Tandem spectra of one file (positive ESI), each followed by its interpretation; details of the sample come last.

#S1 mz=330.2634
{"peakList": [[149.0589, 1.000, "C9H9O2+"], [295.2300, 0.547], [277.2140, 0.405, "C18H29O2+ loss of 2 H2O + NH3"], [279.2329, 0.236], [268.2641, 0.195, "C17H34NO+ loss of CH2O3"], [195.1411, 0.177], [293.2122, 0.175], [302.2319, 0.169, "C16H32NO4+ loss of C2H4"], [149.1328, 0.158, "C11H17+"], [95.0842, 0.158, "C7H11+"]]}
Annotation: The ion is C18H36NO4+. Elutes at 5.5 min.

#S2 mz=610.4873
{"peakList": [[311.2945, 1.000, "C20H39O2+"], [610.4850, 0.280, "precursor"], [312.3000, 0.163], [607.4234, 0.111], [593.4592, 0.105, "C32H65O9+ loss of NH3"], [425.3404, 0.075], [117.0923, 0.070], [608.4309, 0.051], [313.3014, 0.047], [594.4615, 0.047]]}
Annotation: Ion C32H68NO9+, likely [M+NH4]+ of C32H64O9; structure open. Likely class: Fatty Acyls. Elutes at 8.5 min.
Structure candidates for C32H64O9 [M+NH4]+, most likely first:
  30% CCCCCCCCCCCCCCCCCC(=O)OCCOCCOCCOCCOCCOCCOCCO
  70% other

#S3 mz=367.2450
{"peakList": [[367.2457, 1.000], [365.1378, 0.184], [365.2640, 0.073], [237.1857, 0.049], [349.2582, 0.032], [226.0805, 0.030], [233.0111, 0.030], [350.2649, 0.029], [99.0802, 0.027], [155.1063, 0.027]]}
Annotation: No annotation. Elutes at 7.2 min.

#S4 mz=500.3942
{"peakList": [[483.3697, 1.000, "C28H51O6+ loss of NH3"], [465.3587, 0.747, "C28H49O5+ loss of H2O + NH3"], [209.1182, 0.724, "C12H17O3+"], [227.1289, 0.308, "C12H19O4+"], [191.1050, 0.275, "C12H15O2+"], [500.3920, 0.275, "precursor"], [167.1063, 0.264, "C10H15O2+"], [466.3643, 0.211], [210.1189, 0.191], [484.3725, 0.182]]}
Annotation: Ion C28H54NO6+, likely [M+NH4]+ of C28H50O6; structure open. Elutes at 8.4 min.

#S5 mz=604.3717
{"peakList": [[227.1270, 1.000, "C12H19O4+"], [399.2393, 0.911, "C21H35O7+"], [569.3299, 0.907, "C30H49O10+ loss of H2O + NH3"], [415.2328, 0.488, "C21H35O8+"], [397.2218, 0.474, "C21H33O7+"], [604.3746, 0.360, "precursor"], [189.1123, 0.316, "C9H17O4+"], [570.3361, 0.248], [400.2454, 0.223], [551.3266, 0.206]]}
Annotation: The ion is C30H54NO11+. Elutes at 5.8 min.

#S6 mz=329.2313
{"peakList": [[293.2118, 1.000, "C18H29O3+ loss of 2 H2O"], [311.2190, 0.929, "C18H31O4+ loss of H2O"], [157.1217, 0.647, "C9H17O2+"], [211.1305, 0.443], [139.1105, 0.428, "C9H15O+"], [173.1174, 0.337, "C9H17O3+"], [275.2004, 0.321, "C18H27O2+ loss of 3 H2O"], [193.1183, 0.253], [295.2220, 0.244], [151.1120, 0.232, "C10H15O+"]]}
Annotation: Ion C18H33O5+, likely [M+H]+ of C18H32O5; structure open. Elutes at 4.7 min.

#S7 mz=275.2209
{"peakList": [[211.2063, 1.000, "C14H27O+ loss of CH2O2 + H2O"], [239.2019, 0.910, "C15H27O2+ loss of 2 H2O"], [221.1896, 0.764, "C15H25O+ loss of 3 H2O"], [133.1004, 0.373, "C10H13+"], [193.1969, 0.334], [97.1011, 0.274, "C7H13+"], [111.1169, 0.265, "C8H15+"], [137.0967, 0.243, "C9H13O+"], [240.2045, 0.243], [141.0921, 0.238, "C8H13O2+"]]}
Annotation: Ion C15H31O4+, likely [M+H]+ of C15H30O4; structure open. Elutes at 5.2 min.

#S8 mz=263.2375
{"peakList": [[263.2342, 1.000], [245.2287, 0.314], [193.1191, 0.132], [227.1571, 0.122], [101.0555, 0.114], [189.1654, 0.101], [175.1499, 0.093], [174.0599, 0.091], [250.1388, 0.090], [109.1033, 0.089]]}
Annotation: No confident match or formula. Elutes at 6.5 min.

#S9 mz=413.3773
{"peakList": [[413.3785, 1.000, "precursor"], [395.3653, 0.397, "C29H47+ loss of H2O"], [396.3717, 0.159, "C29H48+•"], [213.1628, 0.083, "C16H21+"], [187.1485, 0.081, "C14H19+"], [255.2059, 0.074], [201.1619, 0.071], [241.1987, 0.063], [247.2429, 0.063, "C18H31+"], [109.1013, 0.058, "C8H13+"]]}
Annotation: The ion is C29H49O+. Likely class: Steroids and steroid derivatives. Elutes at 7.1 min.

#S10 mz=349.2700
{"peakList": [[313.2733, 1.000, "C19H37O3+ loss of CHNa"], [349.2693, 0.628, "precursor"], [331.2827, 0.449], [239.2372, 0.400, "C16H31O+"], [314.2760, 0.232], [333.3020, 0.222], [347.2531, 0.078], [151.0983, 0.073], [109.1031, 0.066], [332.2900, 0.066]]}
Annotation: The ion is C20H38NaO3+. Another ion of the same compound would help confirm this. Elutes at 7.4 min.

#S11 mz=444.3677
{"peakList": [[427.3430, 1.000, "C25H47O5+ loss of NH3"], [143.0701, 0.868, "C7H11O3+"], [125.0589, 0.513, "C7H9O2+"], [409.3288, 0.456, "C25H45O4+ loss of H2O + NH3"], [444.3691, 0.391, "precursor"], [97.0650, 0.229, "C6H9O+"], [428.3483, 0.203], [267.2650, 0.124], [144.0744, 0.108], [95.0849, 0.108, "C7H11+"]]}
Annotation: Ion C25H50NO5+, likely [M+NH4]+ of C25H46O5; structure open. Likely class: Fatty Acyls. Elutes at 8.6 min.

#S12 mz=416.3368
{"peakList": [[399.3085, 1.000, "C23H43O5+ loss of NH3"], [143.0708, 0.931, "C7H11O3+"], [381.2986, 0.474, "C23H41O4+ loss of H2O + NH3"], [125.0597, 0.468, "C7H9O2+"], [416.3365, 0.388, "precursor"], [400.3153, 0.233], [239.2364, 0.187, "C16H31O+"], [97.0656, 0.165, "C6H9O+"], [382.3022, 0.119], [95.0873, 0.083]]}
Annotation: Ion C23H46NO5+, likely [M+NH4]+ of C23H42O5; structure open. Elutes at 8.0 min.

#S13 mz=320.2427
{"peakList": [[145.0860, 1.000, "C7H13O3+"], [303.2167, 0.358, "C16H31O5+ loss of NH3"], [89.0234, 0.176, "C3H5O3+"], [304.2184, 0.068], [146.0910, 0.059], [201.1500, 0.057], [219.1578, 0.057, "C11H23O4+"], [229.1427, 0.044], [247.1570, 0.039]]}
Annotation: Ion C16H34NO5+, likely [M+NH4]+ of C16H30O5; structure open. Elutes at 6.9 min.

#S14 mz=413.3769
{"peakList": [[413.3802, 1.000, "precursor"], [395.3689, 0.607, "C29H47+ loss of H2O"], [159.1181, 0.188], [396.3741, 0.152], [161.1326, 0.120, "C12H17+"], [213.1669, 0.107], [173.1306, 0.105], [109.1013, 0.096, "C8H13+"], [177.1254, 0.095], [227.1754, 0.077]]}
Annotation: The ion is C29H49O+. Elutes at 8.8 min.

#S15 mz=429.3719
{"peakList": [[429.3721, 1.000, "precursor"], [127.0753, 0.056, "C7H11O2+"], [411.3636, 0.036, "C29H47O+ loss of H2O"], [412.3666, 0.033, "C29H48O+•"], [393.3498, 0.023, "C29H45+ loss of 2 H2O"], [163.1114, 0.021, "C11H15O+"], [189.1292, 0.020], [144.1000, 0.020], [213.1634, 0.019, "C16H21+"], [111.1161, 0.019, "C8H15+"]]}
Annotation: The ion is C29H49O2+. Elutes at 9.0 min.

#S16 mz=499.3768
{"peakList": [[499.3778, 1.000, "precursor"], [189.1644, 0.512, "C14H21+"], [439.3563, 0.329, "C30H47O2+ loss of C2H4O2"], [191.1794, 0.290, "C14H23+"], [175.1477, 0.239, "C13H19+"], [379.3336, 0.234, "C28H43+"], [497.3385, 0.186], [497.3592, 0.177], [249.1883, 0.133], [203.1799, 0.112, "C15H23+"]]}
Annotation: The ion is C32H51O4+. Elutes at 7.8 min.

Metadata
Organism listed for the study: Homo sapiens
Instrument: maXis
Study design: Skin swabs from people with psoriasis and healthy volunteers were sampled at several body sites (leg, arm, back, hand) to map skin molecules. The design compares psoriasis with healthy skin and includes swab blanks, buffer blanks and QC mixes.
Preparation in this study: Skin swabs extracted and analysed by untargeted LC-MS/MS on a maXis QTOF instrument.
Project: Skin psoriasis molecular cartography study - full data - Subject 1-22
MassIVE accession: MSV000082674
